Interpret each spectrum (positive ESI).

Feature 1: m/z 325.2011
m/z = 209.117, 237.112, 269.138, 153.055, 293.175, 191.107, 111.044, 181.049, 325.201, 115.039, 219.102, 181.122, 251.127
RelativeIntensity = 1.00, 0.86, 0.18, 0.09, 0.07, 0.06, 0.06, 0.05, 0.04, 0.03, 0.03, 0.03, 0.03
Tentative composition C18H29O5+. Confidence 0.84. RT = 10.1 min.
Fragment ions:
- 111.044 C6H7O2+
- 153.055 C8H9O3+
- 181.049 C9H9O4+
- 191.107 C12H15O2+
- 209.117 C12H17O3+
- 237.112 C13H17O4+
- 269.138 C14H21O5+
- 293.175 C17H25O4+
- 325.201 C18H29O5+ (precursor)

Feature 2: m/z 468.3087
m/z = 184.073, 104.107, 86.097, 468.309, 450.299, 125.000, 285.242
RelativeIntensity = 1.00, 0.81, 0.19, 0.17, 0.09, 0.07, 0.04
Lipid: LPC 14:0 (C22H46NO7P, [M+H]+). The spectrum gives chain length, not branching or attachment site. RT = 9.7 min.
Fragment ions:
- 86.097 C5H12N+
- 104.107 C5H14NO+
- 125.000 C2H6O4P+
- 184.073 C5H15NO4P+
- 450.299 C22H45NO6P+
- 468.309 C22H47NO7P+ (precursor)

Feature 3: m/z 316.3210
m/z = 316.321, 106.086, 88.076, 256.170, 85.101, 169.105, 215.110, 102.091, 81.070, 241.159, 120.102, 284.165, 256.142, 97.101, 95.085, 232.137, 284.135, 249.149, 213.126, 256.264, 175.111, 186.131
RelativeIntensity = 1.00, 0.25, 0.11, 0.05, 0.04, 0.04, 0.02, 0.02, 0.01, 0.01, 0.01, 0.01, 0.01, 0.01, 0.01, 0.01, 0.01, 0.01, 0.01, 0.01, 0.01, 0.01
The ion is C19H42NO2+. Confidence 0.98. RT = 9.8 min.
Fragment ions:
- 81.070 C6H9+
- 85.101 C6H13+
- 88.076 C4H10NO+
- 97.101 C7H13+
- 102.091 C5H12NO+
- 106.086 C4H12NO2+
- 120.102 C5H14NO2+
- 316.321 C19H42NO2+ (precursor)
Possible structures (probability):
- FA 19:0, CCCCCCCCCCCCCCCCCCC(=O)O as [M+NH4]+ 26%
- Methyl stearate, CCCCCCCCCCCCCCCCCC(=O)OC as [M+NH4]+ 20%
- 2-[2-hydroxyethyl(pentadecyl)amino]ethanol, CCCCCCCCCCCCCCCN(CCO)CCO as [M+H]+ 16%
- other 38%

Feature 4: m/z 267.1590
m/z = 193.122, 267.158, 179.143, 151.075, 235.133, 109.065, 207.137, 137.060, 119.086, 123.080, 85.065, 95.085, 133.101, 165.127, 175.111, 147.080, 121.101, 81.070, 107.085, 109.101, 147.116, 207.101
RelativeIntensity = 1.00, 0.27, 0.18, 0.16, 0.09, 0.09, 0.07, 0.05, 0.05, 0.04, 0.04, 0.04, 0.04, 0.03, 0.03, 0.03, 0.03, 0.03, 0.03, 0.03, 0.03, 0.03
Ion C15H23O4+, likely [M+H]+ of C15H22O4; structure open. Confidence 0.92. RT = 10.1 min.
Fragment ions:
- 85.065 C5H9O+
- 109.065 C7H9O+
- 119.086 C9H11+
- 123.080 C8H11O+
- 137.060 C8H9O2+
- 151.075 C9H11O2+
- 179.143 C12H19O+
- 193.122 C12H17O2+
- 207.137 C13H19O2+
- 235.133 C14H19O3+
- 267.158 C15H23O4+ (precursor)

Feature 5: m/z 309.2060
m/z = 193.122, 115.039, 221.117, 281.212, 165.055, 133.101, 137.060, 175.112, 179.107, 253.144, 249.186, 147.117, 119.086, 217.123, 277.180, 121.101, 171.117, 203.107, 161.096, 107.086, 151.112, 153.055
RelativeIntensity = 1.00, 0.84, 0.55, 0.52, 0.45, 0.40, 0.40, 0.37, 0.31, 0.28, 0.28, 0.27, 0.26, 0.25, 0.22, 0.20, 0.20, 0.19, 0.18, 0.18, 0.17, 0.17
The ion is C18H29O4+. Confidence 1.00. RT = 9.9 min.
Fragment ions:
- 107.086 C8H11+
- 115.039 C5H7O3+
- 119.086 C9H11+
- 121.101 C9H13+
- 133.101 C10H13+
- 137.060 C8H9O2+
- 147.117 C11H15+
- 151.112 C10H15O+
- 153.055 C8H9O3+
- 161.096 C11H13O+
- 165.055 C9H9O3+
- 175.112 C12H15O+
- 179.107 C11H15O2+
- 193.122 C12H17O2+
- 221.117 C13H17O3+
- 249.186 C16H25O2+
- 253.144 C14H21O4+
- 277.180 C17H25O3+
- 281.212 C17H29O3+

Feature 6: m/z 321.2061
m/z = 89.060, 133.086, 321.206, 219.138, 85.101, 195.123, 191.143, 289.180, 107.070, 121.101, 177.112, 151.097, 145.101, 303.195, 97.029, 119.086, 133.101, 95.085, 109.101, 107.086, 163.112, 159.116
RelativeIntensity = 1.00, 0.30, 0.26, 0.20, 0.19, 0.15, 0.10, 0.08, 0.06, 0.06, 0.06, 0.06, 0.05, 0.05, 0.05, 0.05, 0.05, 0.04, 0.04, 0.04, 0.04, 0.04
Ion C19H29O4+, likely [M+H]+ of C19H28O4; structure open. Confidence 0.92. RT = 10.0 min.
Fragment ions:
- 85.101 C6H13+
- 95.085 C7H11+
- 97.029 C5H5O2+
- 107.070 C4H11O3+
- 109.101 C8H13+
- 119.086 C9H11+
- 121.101 C9H13+
- 133.101 C10H13+
- 145.101 C11H13+
- 151.097 C6H15O4+
- 191.143 C13H19O+
- 219.138 C14H19O2+
- 289.180 C18H25O3+
- 303.195 C19H27O3+
- 321.206 C19H29O4+ (precursor)

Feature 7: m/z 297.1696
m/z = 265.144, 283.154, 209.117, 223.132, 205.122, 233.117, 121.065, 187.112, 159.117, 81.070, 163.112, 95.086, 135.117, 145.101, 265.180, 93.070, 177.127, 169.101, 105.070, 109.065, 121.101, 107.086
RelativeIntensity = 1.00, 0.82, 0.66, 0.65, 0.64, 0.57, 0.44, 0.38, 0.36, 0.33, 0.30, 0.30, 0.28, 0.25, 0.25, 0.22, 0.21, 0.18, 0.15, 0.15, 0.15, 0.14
The ion is C16H25O5+. Confidence 0.99. RT = 10.0 min.
Fragment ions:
- 81.070 C6H9+
- 93.070 C7H9+
- 95.086 C7H11+
- 105.070 C8H9+
- 107.086 C8H11+
- 109.065 C7H9O+
- 121.065 C8H9O+
- 121.101 C9H13+
- 135.117 C10H15+
- 145.101 C11H13+
- 159.117 C12H15+
- 163.112 C11H15O+
- 169.101 C13H13+
- 177.127 C12H17O+
- 187.112 C13H15O+
- 205.122 C13H17O2+
- 209.117 C12H17O3+
- 223.132 C13H19O3+
- 233.117 C14H17O3+
- 265.144 C15H21O4+
- 283.154 C15H23O5+
Possible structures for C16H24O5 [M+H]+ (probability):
- CCCCCc1oc(CCC(=O)OC)c(C(=O)OC)c1C 5%
- methyl 8-[5-(2-methoxy-2-oxoethyl)furan-2-yl]octanoate, COC(=O)CCCCCCCc1ccc(CC(=O)OC)o1 5%
- COC(=O)CCCCc1oc(CCC(=O)OC)c(C)c1C 4%
- other 86%

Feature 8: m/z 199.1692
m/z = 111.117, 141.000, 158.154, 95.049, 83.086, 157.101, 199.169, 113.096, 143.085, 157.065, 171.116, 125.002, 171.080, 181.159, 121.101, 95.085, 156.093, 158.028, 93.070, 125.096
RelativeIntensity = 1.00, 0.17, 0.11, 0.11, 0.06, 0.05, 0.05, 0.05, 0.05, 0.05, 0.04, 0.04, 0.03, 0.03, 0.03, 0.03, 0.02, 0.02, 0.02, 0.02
The ion is C12H23O2+. Confidence 0.97. RT = 9.7 min.
Fragment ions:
- 83.086 C6H11+
- 95.049 C6H7O+
- 111.117 C8H15+
- 113.096 C7H13O+
- 199.169 C12H23O2+ (precursor)

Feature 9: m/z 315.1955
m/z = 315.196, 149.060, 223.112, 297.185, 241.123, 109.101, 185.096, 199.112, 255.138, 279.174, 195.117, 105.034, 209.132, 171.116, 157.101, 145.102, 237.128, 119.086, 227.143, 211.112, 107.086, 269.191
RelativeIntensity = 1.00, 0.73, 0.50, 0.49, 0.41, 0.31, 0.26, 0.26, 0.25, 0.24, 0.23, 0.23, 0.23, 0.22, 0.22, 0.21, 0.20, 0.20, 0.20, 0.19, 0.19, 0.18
The ion is C20H27O3+. Confidence 1.00. RT = 9.9 min.
Fragment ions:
- 105.034 C7H5O+
- 107.086 C8H11+
- 109.101 C8H13+
- 119.086 C9H11+
- 145.102 C11H13+
- 149.060 C9H9O2+
- 157.101 C12H13+
- 171.116 C13H15+
- 185.096 C13H13O+
- 195.117 C15H15+
- 199.112 C14H15O+
- 209.132 C16H17+
- 211.112 C15H15O+
- 227.143 C16H19O+
- 237.128 C17H17O+
- 241.123 C16H17O2+
- 255.138 C17H19O2+
- 269.191 C19H25O+
- 279.174 C20H23O+
- 297.185 C20H25O2+
- 315.196 C20H27O3+ (precursor)

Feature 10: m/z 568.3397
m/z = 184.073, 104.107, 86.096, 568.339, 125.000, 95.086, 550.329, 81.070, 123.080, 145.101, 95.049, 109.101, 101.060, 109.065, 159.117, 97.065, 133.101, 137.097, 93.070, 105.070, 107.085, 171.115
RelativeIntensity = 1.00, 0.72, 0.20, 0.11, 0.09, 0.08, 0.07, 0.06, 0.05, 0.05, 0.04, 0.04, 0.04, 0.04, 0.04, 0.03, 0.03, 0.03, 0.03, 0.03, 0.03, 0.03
LPC 22:6, C30H50NO7P, [M+H]+; lysophosphatidylcholine by its class-specific fragments. RT = 10.1 min.
Fragment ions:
- 81.070 C6H9+
- 86.096 C5H12N+
- 95.049 C6H7O+
- 95.086 C7H11+
- 104.107 C5H14NO+
- 109.101 C8H13+
- 123.080 C8H11O+
- 125.000 C2H6O4P+
- 145.101 C11H13+
- 184.073 C5H15NO4P+
- 550.329 C30H49NO6P+
- 568.339 C30H51NO7P+ (precursor)

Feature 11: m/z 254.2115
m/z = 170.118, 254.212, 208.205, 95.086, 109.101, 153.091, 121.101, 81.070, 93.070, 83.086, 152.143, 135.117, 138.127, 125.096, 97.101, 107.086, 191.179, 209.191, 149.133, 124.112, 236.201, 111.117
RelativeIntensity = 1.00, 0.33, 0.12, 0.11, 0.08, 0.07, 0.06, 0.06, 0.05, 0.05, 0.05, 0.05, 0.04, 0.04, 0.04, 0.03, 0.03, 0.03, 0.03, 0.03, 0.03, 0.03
The ion is C15H28NO2+. Confidence 1.00. RT = 10.0 min.
Fragment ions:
- 81.070 C6H9+
- 83.086 C6H11+
- 93.070 C7H9+
- 95.086 C7H11+
- 109.101 C8H13+
- 121.101 C9H13+
- 135.117 C10H15+
- 138.127 C9H16N+
- 152.143 C10H18N+
- 153.091 C9H13O2+
- 170.118 C9H16NO2+
- 208.205 C14H26N+
- 254.212 C15H28NO2+ (precursor)

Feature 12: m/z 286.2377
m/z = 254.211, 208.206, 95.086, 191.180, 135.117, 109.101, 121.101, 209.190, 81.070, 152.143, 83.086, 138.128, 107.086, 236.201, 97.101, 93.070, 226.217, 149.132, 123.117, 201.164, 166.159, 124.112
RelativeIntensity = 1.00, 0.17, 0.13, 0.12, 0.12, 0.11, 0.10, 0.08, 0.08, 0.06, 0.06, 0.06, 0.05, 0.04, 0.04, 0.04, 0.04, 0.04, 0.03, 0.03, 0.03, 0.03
Ion C16H32NO3+, likely [M+H]+ of C16H31NO3; structure open. Confidence 0.99. RT = 10.0 min.
Fragment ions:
- 81.070 C6H9+
- 83.086 C6H11+
- 93.070 C7H9+
- 95.086 C7H11+
- 97.101 C7H13+
- 107.086 C8H11+
- 109.101 C8H13+
- 121.101 C9H13+
- 135.117 C10H15+
- 138.128 C9H16N+
- 152.143 C10H18N+
- 191.180 C14H23+
- 208.206 C14H26N+
- 209.190 C14H25O+
- 236.201 C15H26NO+
- 254.211 C15H28NO2+

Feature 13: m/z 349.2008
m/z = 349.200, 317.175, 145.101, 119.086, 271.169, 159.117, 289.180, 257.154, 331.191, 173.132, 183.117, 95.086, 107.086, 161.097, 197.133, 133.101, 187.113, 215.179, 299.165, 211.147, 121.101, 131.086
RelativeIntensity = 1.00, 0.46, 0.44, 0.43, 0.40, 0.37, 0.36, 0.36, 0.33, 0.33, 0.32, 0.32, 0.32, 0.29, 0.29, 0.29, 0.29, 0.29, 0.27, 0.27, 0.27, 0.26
The ion is C20H29O5+. Confidence 1.00. RT = 9.8 min.
Fragment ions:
- 95.086 C7H11+
- 107.086 C8H11+
- 119.086 C9H11+
- 121.101 C9H13+
- 131.086 C10H11+
- 133.101 C10H13+
- 145.101 C11H13+
- 159.117 C12H15+
- 161.097 C11H13O+
- 173.132 C13H17+
- 183.117 C14H15+
- 187.113 C13H15O+
- 197.133 C15H17+
- 211.147 C16H19+
- 215.179 C16H23+
- 257.154 C17H21O2+
- 271.169 C18H23O2+
- 289.180 C18H25O3+
- 299.165 C19H23O3+
- 317.175 C19H25O4+
- 331.191 C20H27O4+
- 349.200 C20H29O5+ (precursor)

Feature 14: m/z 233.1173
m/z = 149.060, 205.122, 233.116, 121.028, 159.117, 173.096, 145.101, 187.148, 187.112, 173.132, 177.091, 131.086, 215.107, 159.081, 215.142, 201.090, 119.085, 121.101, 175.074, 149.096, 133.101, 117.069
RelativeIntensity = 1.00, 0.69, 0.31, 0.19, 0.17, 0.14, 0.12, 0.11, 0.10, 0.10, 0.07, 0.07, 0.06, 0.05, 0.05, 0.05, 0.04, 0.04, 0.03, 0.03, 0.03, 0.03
The ion is C14H17O3+. Confidence 1.00. RT = 9.7 min.
Fragment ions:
- 119.085 C9H11+
- 121.028 C7H5O2+
- 131.086 C10H11+
- 145.101 C11H13+
- 149.060 C9H9O2+
- 159.081 C11H11O+
- 159.117 C12H15+
- 173.096 C12H13O+
- 177.091 C11H13O2+
- 187.112 C13H15O+
- 201.090 C13H13O2+
- 205.122 C13H17O2+
- 215.107 C14H15O2+
- 233.116 C14H17O3+ (precursor)

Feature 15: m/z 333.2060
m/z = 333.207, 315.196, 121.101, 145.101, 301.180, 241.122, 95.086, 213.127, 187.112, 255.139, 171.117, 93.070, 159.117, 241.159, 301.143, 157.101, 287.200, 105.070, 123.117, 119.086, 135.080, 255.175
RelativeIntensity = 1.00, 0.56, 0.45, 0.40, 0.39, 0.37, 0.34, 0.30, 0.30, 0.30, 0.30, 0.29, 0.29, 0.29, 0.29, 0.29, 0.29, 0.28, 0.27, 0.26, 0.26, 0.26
The ion is C20H29O4+. Confidence 1.00. RT = 9.9 min.
Fragment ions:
- 93.070 C7H9+
- 95.086 C7H11+
- 105.070 C8H9+
- 119.086 C9H11+
- 121.101 C9H13+
- 123.117 C9H15+
- 135.080 C9H11O+
- 145.101 C11H13+
- 157.101 C12H13+
- 159.117 C12H15+
- 171.117 C13H15+
- 187.112 C13H15O+
- 213.127 C15H17O+
- 241.159 C17H21O+
- 255.139 C17H19O2+
- 255.175 C18H23O+
- 287.200 C19H27O2+
- 301.180 C19H25O3+
- 315.196 C20H27O3+
- 333.207 C20H29O4+ (precursor)

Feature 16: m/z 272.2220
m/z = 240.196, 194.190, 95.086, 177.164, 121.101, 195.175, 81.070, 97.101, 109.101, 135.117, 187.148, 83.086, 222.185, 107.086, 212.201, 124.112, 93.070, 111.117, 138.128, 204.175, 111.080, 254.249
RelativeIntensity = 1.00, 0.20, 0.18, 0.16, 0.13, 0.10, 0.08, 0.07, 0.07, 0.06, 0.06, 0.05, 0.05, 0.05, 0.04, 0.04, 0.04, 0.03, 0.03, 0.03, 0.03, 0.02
The ion is C15H30NO3+. Confidence 1.00. RT = 9.7 min.
Fragment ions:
- 81.070 C6H9+
- 83.086 C6H11+
- 95.086 C7H11+
- 97.101 C7H13+
- 107.086 C8H11+
- 109.101 C8H13+
- 121.101 C9H13+
- 135.117 C10H15+
- 177.164 C13H21+
- 187.148 C14H19+
- 194.190 C13H24N+
- 195.175 C13H23O+
- 222.185 C14H24NO+
- 240.196 C14H26NO2+

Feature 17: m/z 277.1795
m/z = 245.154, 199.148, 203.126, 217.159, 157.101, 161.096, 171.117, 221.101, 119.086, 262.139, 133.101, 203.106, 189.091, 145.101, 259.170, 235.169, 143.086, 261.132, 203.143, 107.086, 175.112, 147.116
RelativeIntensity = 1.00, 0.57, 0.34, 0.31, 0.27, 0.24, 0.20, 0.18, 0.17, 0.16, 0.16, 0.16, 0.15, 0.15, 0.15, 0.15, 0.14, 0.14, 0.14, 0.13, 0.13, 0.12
The ion is C17H25O3+. Confidence 1.00. RT = 10.2 min.
Fragment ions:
- 107.086 C8H11+
- 119.086 C9H11+
- 133.101 C10H13+
- 143.086 C11H11+
- 145.101 C11H13+
- 147.116 C11H15+
- 157.101 C12H13+
- 161.096 C11H13O+
- 171.117 C13H15+
- 175.112 C12H15O+
- 189.091 C12H13O2+
- 199.148 C15H19+
- 203.106 C13H15O2+
- 203.143 C14H19O+
- 217.159 C15H21O+
- 235.169 C15H23O2+
- 245.154 C16H21O2+
- 259.170 C17H23O2+

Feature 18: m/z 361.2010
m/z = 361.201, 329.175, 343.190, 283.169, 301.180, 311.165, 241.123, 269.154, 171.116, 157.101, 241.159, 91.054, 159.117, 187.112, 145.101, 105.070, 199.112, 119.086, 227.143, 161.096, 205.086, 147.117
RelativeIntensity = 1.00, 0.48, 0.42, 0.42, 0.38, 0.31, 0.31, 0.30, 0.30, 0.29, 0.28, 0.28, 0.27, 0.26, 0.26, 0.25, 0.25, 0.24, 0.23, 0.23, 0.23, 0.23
The ion is C21H29O5+. Confidence 1.00. RT = 9.7 min.
Fragment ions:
- 91.054 C7H7+
- 105.070 C8H9+
- 119.086 C9H11+
- 145.101 C11H13+
- 147.117 C11H15+
- 157.101 C12H13+
- 159.117 C12H15+
- 161.096 C11H13O+
- 171.116 C13H15+
- 187.112 C13H15O+
- 199.112 C14H15O+
- 205.086 C12H13O3+
- 227.143 C16H19O+
- 241.123 C16H17O2+
- 241.159 C17H21O+
- 269.154 C18H21O2+
- 283.169 C19H23O2+
- 301.180 C19H25O3+
- 311.165 C20H23O3+
- 329.175 C20H25O4+
- 343.190 C21H27O4+
- 361.201 C21H29O5+ (precursor)

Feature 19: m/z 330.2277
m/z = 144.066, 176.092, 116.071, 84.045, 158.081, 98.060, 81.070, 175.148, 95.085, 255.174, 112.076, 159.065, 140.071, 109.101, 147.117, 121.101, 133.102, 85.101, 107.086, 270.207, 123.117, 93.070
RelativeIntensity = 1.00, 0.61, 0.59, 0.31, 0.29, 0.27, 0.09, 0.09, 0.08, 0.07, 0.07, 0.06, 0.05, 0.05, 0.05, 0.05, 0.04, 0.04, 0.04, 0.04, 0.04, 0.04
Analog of aminoadipic-acid-C10:0 (CCCCCCCCCC(=O)NC(CCCC(=O)O)C(=O)O); mass difference +14.0157, +CH2. Formula C17H31NO5, [M+H]+. Treat the relationship as a lead only. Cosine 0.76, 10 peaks. RT = 10.1 min.
Fragment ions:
- 81.070 C6H9+
- 84.045 C4H6NO+
- 85.101 C6H13+
- 95.085 C7H11+
- 98.060 C5H8NO+
- 109.101 C8H13+
- 112.076 C6H10NO+
- 116.071 C5H10NO2+
- 144.066 C6H10NO3+
- 158.081 C7H12NO3+
- 159.065 C7H11O4+
- 176.092 C7H14NO4+

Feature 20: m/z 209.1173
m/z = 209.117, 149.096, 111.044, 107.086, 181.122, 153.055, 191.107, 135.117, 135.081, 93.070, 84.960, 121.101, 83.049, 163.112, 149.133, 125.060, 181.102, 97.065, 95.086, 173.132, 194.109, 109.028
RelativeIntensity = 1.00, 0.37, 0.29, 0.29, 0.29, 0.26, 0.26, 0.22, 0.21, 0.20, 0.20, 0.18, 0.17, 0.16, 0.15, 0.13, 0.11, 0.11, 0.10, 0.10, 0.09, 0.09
The ion is C12H17O3+. Confidence 1.00. RT = 10.1 min.
Fragment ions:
- 83.049 C5H7O+
- 93.070 C7H9+
- 95.086 C7H11+
- 97.065 C6H9O+
- 107.086 C8H11+
- 109.028 C6H5O2+
- 111.044 C6H7O2+
- 121.101 C9H13+
- 125.060 C7H9O2+
- 135.081 C9H11O+
- 135.117 C10H15+
- 149.096 C10H13O+
- 153.055 C8H9O3+
- 163.112 C11H15O+
- 181.122 C11H17O2+
- 191.107 C12H15O2+
- 209.117 C12H17O3+ (precursor)

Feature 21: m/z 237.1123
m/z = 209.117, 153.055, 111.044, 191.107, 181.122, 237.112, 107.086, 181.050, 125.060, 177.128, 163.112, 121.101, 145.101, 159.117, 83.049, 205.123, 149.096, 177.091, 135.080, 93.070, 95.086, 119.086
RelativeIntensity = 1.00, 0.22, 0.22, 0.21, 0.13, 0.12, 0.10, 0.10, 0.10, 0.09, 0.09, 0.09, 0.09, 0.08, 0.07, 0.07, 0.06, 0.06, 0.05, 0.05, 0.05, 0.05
The ion is C13H17O4+. Confidence 0.99. RT = 10.1 min.
Fragment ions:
- 83.049 C5H7O+
- 93.070 C7H9+
- 95.086 C7H11+
- 107.086 C8H11+
- 111.044 C6H7O2+
- 119.086 C9H11+
- 121.101 C9H13+
- 125.060 C7H9O2+
- 135.080 C9H11O+
- 145.101 C11H13+
- 149.096 C10H13O+
- 153.055 C8H9O3+
- 159.117 C12H15+
- 163.112 C11H15O+
- 177.091 C11H13O2+
- 181.050 C9H9O4+
- 181.122 C11H17O2+
- 191.107 C12H15O2+
- 209.117 C12H17O3+
- 237.112 C13H17O4+ (precursor)

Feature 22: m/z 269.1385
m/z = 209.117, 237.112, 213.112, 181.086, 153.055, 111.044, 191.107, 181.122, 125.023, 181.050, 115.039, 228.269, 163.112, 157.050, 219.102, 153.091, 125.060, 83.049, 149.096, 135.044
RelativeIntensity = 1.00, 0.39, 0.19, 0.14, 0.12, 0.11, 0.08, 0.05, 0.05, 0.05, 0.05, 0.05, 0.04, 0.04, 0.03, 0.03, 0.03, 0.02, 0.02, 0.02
The ion is C14H21O5+. Confidence 1.00. RT = 10.1 min.
Fragment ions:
- 111.044 C6H7O2+
- 115.039 C5H7O3+
- 125.023 C6H5O3+
- 153.055 C8H9O3+
- 163.112 C11H15O+
- 181.050 C9H9O4+
- 181.086 C10H13O3+
- 181.122 C11H17O2+
- 191.107 C12H15O2+
- 209.117 C12H17O3+
- 213.112 C11H17O4+
- 237.112 C13H17O4+

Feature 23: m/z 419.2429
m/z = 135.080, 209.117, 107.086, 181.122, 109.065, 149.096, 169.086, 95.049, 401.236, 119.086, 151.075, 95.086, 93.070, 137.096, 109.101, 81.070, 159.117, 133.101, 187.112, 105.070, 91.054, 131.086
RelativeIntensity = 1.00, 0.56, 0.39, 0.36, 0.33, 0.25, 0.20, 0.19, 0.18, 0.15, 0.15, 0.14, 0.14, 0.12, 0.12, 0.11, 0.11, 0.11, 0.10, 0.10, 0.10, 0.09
The ion is C24H35O6+. Confidence 0.98. RT = 10.0 min.
Fragment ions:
- 81.070 C6H9+
- 91.054 C7H7+
- 93.070 C7H9+
- 95.049 C6H7O+
- 95.086 C7H11+
- 105.070 C8H9+
- 107.086 C8H11+
- 109.065 C7H9O+
- 109.101 C8H13+
- 119.086 C9H11+
- 131.086 C10H11+
- 133.101 C10H13+
- 135.080 C9H11O+
- 137.096 C9H13O+
- 149.096 C10H13O+
- 151.075 C9H11O2+
- 159.117 C12H15+
- 169.086 C9H13O3+
- 181.122 C11H17O2+
- 187.112 C13H15O+
- 209.117 C12H17O3+

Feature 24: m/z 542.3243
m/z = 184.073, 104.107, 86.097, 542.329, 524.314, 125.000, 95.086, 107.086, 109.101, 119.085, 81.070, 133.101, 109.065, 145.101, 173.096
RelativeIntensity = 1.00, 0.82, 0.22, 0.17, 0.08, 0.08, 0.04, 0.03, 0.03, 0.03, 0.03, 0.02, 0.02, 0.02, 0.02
Fragments are those of a lysophosphatidylcholine. Mass fits LPC 20:5, C28H48NO7P, as [M+H]+. RT = 9.8 min.
Fragment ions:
- 86.097 C5H12N+
- 104.107 C5H14NO+
- 125.000 C2H6O4P+
- 184.073 C5H15NO4P+
- 524.314 C28H47NO6P+
- 542.329 C28H49NO7P+ (precursor)

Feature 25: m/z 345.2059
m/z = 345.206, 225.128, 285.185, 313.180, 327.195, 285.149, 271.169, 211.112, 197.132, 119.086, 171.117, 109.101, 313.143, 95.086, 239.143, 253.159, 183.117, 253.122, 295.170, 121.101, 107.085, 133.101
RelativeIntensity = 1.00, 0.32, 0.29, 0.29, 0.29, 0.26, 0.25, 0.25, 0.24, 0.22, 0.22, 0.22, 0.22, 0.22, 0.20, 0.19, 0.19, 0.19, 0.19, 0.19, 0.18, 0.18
The ion is C21H29O4+. Confidence 1.00. RT = 9.9 min.
Fragment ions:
- 95.086 C7H11+
- 107.085 C8H11+
- 109.101 C8H13+
- 119.086 C9H11+
- 121.101 C9H13+
- 133.101 C10H13+
- 171.117 C13H15+
- 183.117 C14H15+
- 197.132 C15H17+
- 211.112 C15H15O+
- 225.128 C16H17O+
- 239.143 C17H19O+
- 253.159 C18H21O+
- 271.169 C18H23O2+
- 285.149 C18H21O3+
- 285.185 C19H25O2+
- 295.170 C20H23O2+
- 313.180 C20H25O3+
- 327.195 C21H27O3+
- 345.206 C21H29O4+ (precursor)

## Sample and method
Source given for the study: environmental samples
Mass spectrometer: Q Exactive
This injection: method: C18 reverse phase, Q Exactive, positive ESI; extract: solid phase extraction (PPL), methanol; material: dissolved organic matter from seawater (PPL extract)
Title: Lab ETNP 2017 and 2018
